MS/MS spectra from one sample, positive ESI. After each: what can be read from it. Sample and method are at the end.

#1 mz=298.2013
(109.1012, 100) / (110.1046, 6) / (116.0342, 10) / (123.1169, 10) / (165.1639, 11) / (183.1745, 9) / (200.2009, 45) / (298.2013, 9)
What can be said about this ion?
Ion formula C16H28NO4+; adduct and structure open. Confidence 1.00. Eluted at 6.2 min.
Peaks: 298.2013 precursor; 200.2009 C12H26NO+ loss of C4H2O3; 183.1745 C12H23O+ loss of C4H5NO3; 165.1639 C12H21+ loss of C4H7NO4; 123.1169 C9H15+ loss of C7H13NO4; 116.0342 C4H6NO3+ loss of C12H22O; 109.1012 C8H13+ loss of C8H15NO4

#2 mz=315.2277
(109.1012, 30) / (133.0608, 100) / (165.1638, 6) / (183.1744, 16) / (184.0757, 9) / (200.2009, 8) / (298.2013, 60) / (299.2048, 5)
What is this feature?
Formula C16H30N2O4, ion [M+H]+. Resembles Asn-C12:0 (CCCCCCCCCCCC(=O)NC(CC(N)=O)C(=O)O) but not peak for peak; possibly an isomer. Chain isomers are possible. Eluted at 6.2 min.
Peaks: 298.2013 C16H28NO4+ loss of NH3; 200.2009 C12H26NO+ loss of C4H5NO3; 183.1744 C12H23O+ loss of C4H8N2O3; 165.1638 C12H21+ loss of C4H10N2O4; 133.0608 C4H9N2O3+ loss of C12H22O; 109.1012 C8H13+

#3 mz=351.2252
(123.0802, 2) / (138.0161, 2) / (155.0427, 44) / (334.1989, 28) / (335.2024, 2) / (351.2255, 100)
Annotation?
C17H32N2NaO4+; most likely C17H32N2O4 as [M+Na]+. No structure assigned. Class: Carboxylic acids and derivatives. Confidence 1.00. Eluted at 6.5 min.
Peaks: 351.2255 precursor; 334.1989 C17H29NNaO4+ loss of NH3; 155.0427 C4H8N2NaO3+ loss of C13H24O; 138.0161 C4H5NNaO3+; 123.0802 C8H11O+

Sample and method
Sample origin: Brevibacillus sp. BC25
Instrument: Q Exactive
Medium: R2A
Material: culture supernatant
Strain: Brevibacillus sp. BC25
Extract: methanol-water (1:1)
Method: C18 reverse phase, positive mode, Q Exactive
Data set: Populus trees 153 microbial isolates
Repository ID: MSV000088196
